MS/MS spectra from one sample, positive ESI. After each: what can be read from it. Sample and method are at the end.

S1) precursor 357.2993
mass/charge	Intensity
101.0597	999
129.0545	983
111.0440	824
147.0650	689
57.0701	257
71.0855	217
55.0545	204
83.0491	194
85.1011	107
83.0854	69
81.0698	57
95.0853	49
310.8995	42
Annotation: Likely formula C21H40O4 ([M+H]+, ion C21H41O4+). Class: Fatty Acyls. Estimated probability 0.99. tR 8.8 min.
Assigned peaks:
- 55.0545: C4H7+
- 57.0701: C4H9+
- 71.0855: C5H11+
- 81.0698: C6H9+
- 83.0491: C5H7O+
- 83.0854: C6H11+
- 85.1011: C6H13+
- 95.0853: C7H11+
- 101.0597: C5H9O2+
- 111.0440: C6H7O2+
- 129.0545: C6H9O3+
- 147.0650: C6H11O4+

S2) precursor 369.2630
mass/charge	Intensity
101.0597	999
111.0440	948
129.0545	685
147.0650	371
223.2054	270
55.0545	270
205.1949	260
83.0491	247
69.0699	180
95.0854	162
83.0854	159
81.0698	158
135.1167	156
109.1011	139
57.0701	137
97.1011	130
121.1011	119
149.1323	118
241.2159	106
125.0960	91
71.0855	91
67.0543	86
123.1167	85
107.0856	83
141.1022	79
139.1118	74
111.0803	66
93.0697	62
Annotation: Ion formula C21H37O5+; adduct and structure open. Estimated probability 0.99. tR 6.6 min.
Assigned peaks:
- 55.0545: C4H7+
- 57.0701: C4H9+
- 67.0543: C5H7+
- 69.0699: C5H9+
- 71.0855: C5H11+
- 81.0698: C6H9+
- 83.0491: C5H7O+
- 83.0854: C6H11+
- 93.0697: C7H9+
- 95.0854: C7H11+
- 97.1011: C7H13+
- 101.0597: C5H9O2+
- 107.0856: C8H11+
- 109.1011: C8H13+
- 111.0440: C6H7O2+
- 111.0803: C7H11O+
- 121.1011: C9H13+
- 123.1167: C9H15+
- 125.0960: C8H13O+
- 129.0545: C6H9O3+
- 135.1167: C10H15+
- 139.1118: C9H15O+
- 147.0650: C6H11O4+
- 149.1323: C11H17+
- 205.1949: C15H25+ (loss of C6H12O5)
- 223.2054: C15H27O+ (loss of C6H10O4)
- 241.2159: C15H29O2+ (loss of C6H8O3)

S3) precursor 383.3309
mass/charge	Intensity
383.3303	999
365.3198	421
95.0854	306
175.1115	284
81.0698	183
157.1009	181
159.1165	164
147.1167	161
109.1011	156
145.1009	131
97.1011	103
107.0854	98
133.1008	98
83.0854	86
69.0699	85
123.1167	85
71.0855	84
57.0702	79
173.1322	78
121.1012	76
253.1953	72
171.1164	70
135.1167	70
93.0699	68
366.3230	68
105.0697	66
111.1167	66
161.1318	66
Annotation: Ion formula C27H43O+; adduct and structure open. Class: Steroids and steroid derivatives. Estimated probability 1.00. tR 9.1 min.
Assigned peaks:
- 57.0702: C4H9+
- 69.0699: C5H9+
- 71.0855: C5H11+
- 81.0698: C6H9+
- 83.0854: C6H11+
- 93.0699: C7H9+
- 95.0854: C7H11+
- 97.1011: C7H13+
- 105.0697: C8H9+
- 107.0854: C8H11+
- 109.1011: C8H13+
- 111.1167: C8H15+
- 121.1012: C9H13+
- 123.1167: C9H15+
- 133.1008: C10H13+
- 135.1167: C10H15+
- 145.1009: C11H13+
- 147.1167: C11H15+
- 157.1009: C12H13+
- 159.1165: C12H15+
- 161.1318: C12H17+
- 171.1164: C13H15+
- 173.1322: C13H17+
- 175.1115: C12H15O+
- 253.1953: C19H25+ (loss of C8H18O)
- 365.3198: C27H41+ (loss of H2O)
- 383.3303: C27H43O+ precursor

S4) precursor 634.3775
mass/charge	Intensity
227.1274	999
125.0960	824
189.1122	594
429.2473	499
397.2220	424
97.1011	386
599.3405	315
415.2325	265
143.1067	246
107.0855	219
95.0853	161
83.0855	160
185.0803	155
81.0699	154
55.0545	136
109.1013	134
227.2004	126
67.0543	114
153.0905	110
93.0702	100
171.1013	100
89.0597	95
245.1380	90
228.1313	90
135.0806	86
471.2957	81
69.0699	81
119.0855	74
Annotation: Likely formula C31H52O12 ([M+NH4]+, ion C31H56NO12+). Estimated probability 0.97. tR 6.4 min.
Assigned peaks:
- 55.0545: C4H7+
- 67.0543: C5H7+
- 69.0699: C5H9+
- 81.0699: C6H9+
- 83.0855: C6H11+
- 89.0597: C4H9O2+
- 93.0702: C7H9+
- 95.0853: C7H11+
- 97.1011: C7H13+
- 107.0855: C8H11+
- 109.1013: C8H13+
- 119.0855: C9H11+
- 125.0960: C8H13O+
- 135.0806: C9H11O+
- 143.1067: C8H15O2+
- 153.0905: C9H13O2+
- 171.1013: C9H15O3+
- 185.0803: C9H13O4+
- 189.1122: C9H17O4+
- 227.1274: C12H19O4+
- 227.2004: C14H27O2+
- 245.1380: C12H21O5+
- 397.2220: C21H33O7+
- 415.2325: C21H35O8+
- 429.2473: C22H37O8+
- 471.2957: C25H43O8+ (loss of C6H13NO4)
- 599.3405: C31H51O11+ (loss of H2O + NH3)

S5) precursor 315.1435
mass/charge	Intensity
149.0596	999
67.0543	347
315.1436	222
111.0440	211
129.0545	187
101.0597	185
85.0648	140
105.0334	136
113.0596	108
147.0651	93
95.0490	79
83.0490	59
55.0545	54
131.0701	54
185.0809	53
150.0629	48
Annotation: Best ion formula, uncertain: C15H23O7+. Estimated probability 0.78. tR 7.2 min.
Assigned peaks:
- 55.0545: C4H7+
- 67.0543: C5H7+
- 83.0490: C5H7O+
- 85.0648: C5H9O+
- 95.0490: C6H7O+
- 101.0597: C5H9O2+
- 105.0334: C7H5O+
- 111.0440: C6H7O2+
- 113.0596: C6H9O2+
- 129.0545: C6H9O3+ (loss of C9H14O4)
- 131.0701: C6H11O3+ (loss of C9H12O4)
- 147.0651: C6H11O4+ (loss of C9H12O3)
- 149.0596: C9H9O2+ (loss of C6H14O5)
- 185.0809: C9H13O4+ (loss of C6H10O3)
- 315.1436: C15H23O7+ precursor

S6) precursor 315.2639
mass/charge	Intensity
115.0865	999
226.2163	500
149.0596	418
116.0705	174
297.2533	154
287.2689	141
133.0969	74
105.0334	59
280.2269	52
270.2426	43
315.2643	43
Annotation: Likely formula C17H34N2O3 ([M+H]+, ion C17H35N2O3+). Estimated probability 0.88. tR 5.6 min.
Assigned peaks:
- 105.0334: C7H5O+
- 115.0865: C5H11N2O+
- 116.0705: C5H10NO2+ (loss of C12H25NO)
- 133.0969: C5H13N2O2+ (loss of C12H22O)
- 149.0596: C9H9O2+ (loss of C8H26N2O)
- 226.2163: C14H28NO+ (loss of C3H7NO2)
- 270.2426: C16H32NO2+ (loss of CH3NO)
- 280.2269: C17H30NO2+ (loss of H2O + NH3)
- 287.2689: C16H35N2O2+ (loss of CO)
- 297.2533: C17H33N2O2+ (loss of H2O)
- 315.2643: C17H35N2O3+ precursor

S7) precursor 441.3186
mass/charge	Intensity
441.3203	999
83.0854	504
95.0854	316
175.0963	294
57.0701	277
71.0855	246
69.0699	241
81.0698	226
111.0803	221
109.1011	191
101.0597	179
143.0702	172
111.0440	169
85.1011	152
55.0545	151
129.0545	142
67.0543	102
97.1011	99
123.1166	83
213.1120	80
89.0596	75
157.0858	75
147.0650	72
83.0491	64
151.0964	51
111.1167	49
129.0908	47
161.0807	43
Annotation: Ion formula C25H45O6+; adduct and structure open. May be an in-source fragment. Estimated probability 0.97. tR 8.0 min.
Assigned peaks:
- 55.0545: C4H7+
- 57.0701: C4H9+
- 67.0543: C5H7+
- 69.0699: C5H9+
- 71.0855: C5H11+
- 81.0698: C6H9+
- 83.0491: C5H7O+
- 83.0854: C6H11+
- 85.1011: C6H13+
- 95.0854: C7H11+
- 97.1011: C7H13+
- 101.0597: C5H9O2+
- 109.1011: C8H13+
- 111.0440: C6H7O2+
- 111.0803: C7H11O+
- 111.1167: C8H15+
- 123.1166: C9H15+
- 129.0545: C6H9O3+
- 129.0908: C7H13O2+
- 143.0702: C7H11O3+
- 147.0650: C6H11O4+
- 151.0964: C6H15O4+
- 157.0858: C8H13O3+
- 161.0807: C7H13O4+
- 175.0963: C8H15O4+
- 213.1120: C11H17O4+
- 441.3203: C25H45O6+ precursor

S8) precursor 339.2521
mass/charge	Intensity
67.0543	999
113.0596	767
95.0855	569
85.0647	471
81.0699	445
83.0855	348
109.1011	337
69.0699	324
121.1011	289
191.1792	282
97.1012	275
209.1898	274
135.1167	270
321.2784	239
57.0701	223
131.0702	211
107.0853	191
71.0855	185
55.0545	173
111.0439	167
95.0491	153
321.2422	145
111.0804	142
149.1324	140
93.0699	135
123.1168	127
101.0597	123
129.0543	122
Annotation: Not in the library, but it fragments like FA 18:2;O offset by +42.0106 = +C2H2O. 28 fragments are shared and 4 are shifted. Formula C20H34O4, [M+H]+. Treat the relationship as a lead only. tR 6.8 min.
Assigned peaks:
- 55.0545: C4H7+
- 57.0701: C4H9+
- 67.0543: C5H7+
- 69.0699: C5H9+
- 71.0855: C5H11+
- 81.0699: C6H9+
- 83.0855: C6H11+
- 85.0647: C5H9O+
- 93.0699: C7H9+
- 95.0855: C7H11+
- 97.1012: C7H13+
- 107.0853: C8H11+
- 109.1011: C8H13+
- 111.0439: C6H7O2+
- 111.0804: C7H11O+
- 113.0596: C6H9O2+
- 121.1011: C9H13+
- 123.1168: C9H15+
- 135.1167: C10H15+
- 149.1324: C11H17+ (loss of C9H18O4)
- 321.2422: C20H33O3+ (loss of H2O)

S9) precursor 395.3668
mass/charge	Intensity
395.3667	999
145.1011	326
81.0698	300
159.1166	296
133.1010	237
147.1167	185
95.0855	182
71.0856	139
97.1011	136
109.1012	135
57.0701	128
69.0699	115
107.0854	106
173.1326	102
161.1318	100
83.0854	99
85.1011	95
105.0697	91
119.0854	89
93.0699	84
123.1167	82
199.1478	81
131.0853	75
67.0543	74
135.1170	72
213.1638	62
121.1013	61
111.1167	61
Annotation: Ion formula C29H47+; adduct and structure open. Class: Steroids and steroid derivatives. Estimated probability 0.99. tR 9.3 min.
Assigned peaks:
- 57.0701: C4H9+
- 67.0543: C5H7+
- 69.0699: C5H9+
- 71.0856: C5H11+
- 81.0698: C6H9+
- 83.0854: C6H11+
- 85.1011: C6H13+
- 93.0699: C7H9+
- 95.0855: C7H11+
- 97.1011: C7H13+
- 105.0697: C8H9+
- 107.0854: C8H11+
- 109.1012: C8H13+
- 111.1167: C8H15+
- 119.0854: C9H11+
- 121.1013: C9H13+
- 123.1167: C9H15+
- 131.0853: C10H11+
- 133.1010: C10H13+
- 135.1170: C10H15+
- 145.1011: C11H13+
- 147.1167: C11H15+
- 159.1166: C12H15+
- 161.1318: C12H17+
- 173.1326: C13H17+
- 199.1478: C15H19+ (loss of C14H28)
- 213.1638: C16H21+ (loss of C13H26)
- 395.3667: C29H47+ precursor

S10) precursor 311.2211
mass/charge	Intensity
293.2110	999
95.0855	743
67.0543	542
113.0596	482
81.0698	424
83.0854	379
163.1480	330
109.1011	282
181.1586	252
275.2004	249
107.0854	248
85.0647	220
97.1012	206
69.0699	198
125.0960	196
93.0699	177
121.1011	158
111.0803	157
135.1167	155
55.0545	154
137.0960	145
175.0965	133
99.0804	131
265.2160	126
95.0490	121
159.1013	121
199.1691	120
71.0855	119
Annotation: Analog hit: FA 18:2;O | [M+H]+ | delta +13.9793 | +O -H2. (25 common, 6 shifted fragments) Ion C18H31O4+, neutral C18H30O4. The scaffold is a hypothesis. tR 6.1 min.
Assigned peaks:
- 55.0545: C4H7+
- 67.0543: C5H7+
- 69.0699: C5H9+
- 71.0855: C5H11+
- 81.0698: C6H9+
- 83.0854: C6H11+
- 85.0647: C5H9O+
- 93.0699: C7H9+
- 95.0490: C6H7O+
- 95.0855: C7H11+
- 97.1012: C7H13+
- 99.0804: C6H11O+
- 107.0854: C8H11+
- 109.1011: C8H13+
- 111.0803: C7H11O+
- 113.0596: C6H9O2+ (loss of C12H22O2)
- 121.1011: C9H13+ (loss of C9H18O4)
- 125.0960: C8H13O+ (loss of C10H18O3)
- 135.1167: C10H15+ (loss of C8H16O4)
- 137.0960: C9H13O+ (loss of C9H18O3)
- 163.1480: C12H19+ (loss of C6H12O4)
- 275.2004: C18H27O2+ (loss of 2 H2O)
- 293.2110: C18H29O3+ (loss of H2O)

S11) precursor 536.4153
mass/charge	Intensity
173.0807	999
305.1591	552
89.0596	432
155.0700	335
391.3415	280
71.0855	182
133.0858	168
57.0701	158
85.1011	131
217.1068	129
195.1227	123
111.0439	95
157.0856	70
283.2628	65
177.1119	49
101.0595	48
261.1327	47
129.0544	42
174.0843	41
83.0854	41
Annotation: Likely formula C28H54O8 ([M+NH4]+, ion C28H58NO8+). Class: Fatty Acyls. Estimated probability 0.99. tR 8.3 min.
Assigned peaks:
- 57.0701: C4H9+
- 71.0855: C5H11+
- 83.0854: C6H11+
- 85.1011: C6H13+
- 101.0595: C5H9O2+
- 111.0439: C6H7O2+
- 129.0544: C6H9O3+
- 155.0700: C8H11O3+
- 157.0856: C8H13O3+
- 173.0807: C8H13O4+
- 195.1227: C8H19O5+
- 217.1068: C10H17O5+
- 261.1327: C12H21O6+
- 283.2628: C18H35O2+
- 391.3415: C22H47O5+ (loss of C6H11NO3)
Chance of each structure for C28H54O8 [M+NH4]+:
- 0.18 CCCCCCCCCCCCCCOCCOCCOCCOCCOC(=O)CCCCC(=O)O (in silico)
- 0.82 none of these

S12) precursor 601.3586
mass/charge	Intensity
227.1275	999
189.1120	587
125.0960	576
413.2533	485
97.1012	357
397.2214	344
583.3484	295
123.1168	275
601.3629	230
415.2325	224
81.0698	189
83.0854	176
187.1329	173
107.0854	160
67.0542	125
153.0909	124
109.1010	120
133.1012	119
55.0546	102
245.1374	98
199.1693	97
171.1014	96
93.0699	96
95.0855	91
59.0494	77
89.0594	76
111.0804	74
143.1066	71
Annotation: Ion formula C31H53O11+; adduct and structure open. Another ion of the same compound would help confirm this. Estimated probability 0.93. tR 6.2 min.
Assigned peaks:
- 55.0546: C4H7+
- 59.0494: C3H7O+
- 67.0542: C5H7+
- 81.0698: C6H9+
- 83.0854: C6H11+
- 89.0594: C4H9O2+
- 93.0699: C7H9+
- 95.0855: C7H11+
- 97.1012: C7H13+
- 107.0854: C8H11+
- 109.1010: C8H13+
- 111.0804: C7H11O+
- 123.1168: C9H15+
- 125.0960: C8H13O+
- 133.1012: C10H13+
- 143.1066: C8H15O2+
- 153.0909: C9H13O2+
- 171.1014: C9H15O3+
- 187.1329: C10H19O3+
- 189.1120: C9H17O4+
- 199.1693: C12H23O2+
- 227.1275: C12H19O4+
- 245.1374: C12H21O5+
- 397.2214: C21H33O7+
- 413.2533: C22H37O7+ (loss of C9H16O4)
- 415.2325: C21H35O8+ (loss of C10H18O3)
- 583.3484: C31H51O10+ (loss of H2O)
- 601.3629: C31H53O11+ precursor

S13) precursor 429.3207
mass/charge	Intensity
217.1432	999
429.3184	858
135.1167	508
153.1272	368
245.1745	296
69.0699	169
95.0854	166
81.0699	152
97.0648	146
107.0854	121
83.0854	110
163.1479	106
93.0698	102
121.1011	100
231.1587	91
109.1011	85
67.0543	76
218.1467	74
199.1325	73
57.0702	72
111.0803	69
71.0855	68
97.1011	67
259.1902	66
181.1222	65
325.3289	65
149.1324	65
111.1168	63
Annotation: Likely formula C24H44O6 ([M+H]+, ion C24H45O6+). Class: Fatty Acyls. Estimated probability 0.98. tR 7.2 min.
Assigned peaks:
- 57.0702: C4H9+
- 67.0543: C5H7+
- 69.0699: C5H9+
- 71.0855: C5H11+
- 81.0699: C6H9+
- 83.0854: C6H11+
- 93.0698: C7H9+
- 95.0854: C7H11+
- 97.0648: C6H9O+
- 97.1011: C7H13+
- 107.0854: C8H11+
- 109.1011: C8H13+
- 111.0803: C7H11O+
- 111.1168: C8H15+
- 121.1011: C9H13+
- 135.1167: C10H15+
- 149.1324: C11H17+
- 153.1272: C10H17O+
- 163.1479: C12H19+
- 181.1222: C11H17O2+
- 199.1325: C11H19O3+
- 217.1432: C11H21O4+
- 231.1587: C12H23O4+ (loss of C12H22O2)
- 245.1745: C13H25O4+ (loss of C11H20O2)
- 259.1902: C14H27O4+ (loss of C10H18O2)
- 429.3184: C24H45O6+ precursor
Chance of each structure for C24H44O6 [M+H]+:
- 0.10 O=C(O)CCCCCCCCCCCCOC(=O)CCCCCCCCCC(=O)O (in silico)
- 0.90 none of these

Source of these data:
Source given for the study: built environment
Mass spectrometer: Q Exactive
Method: C18 positive ESI Q Exactive Plus
Material: metal surface swab
Setting: research building
Extract: 50% ethanol
Surface location: building_door_handle
Project: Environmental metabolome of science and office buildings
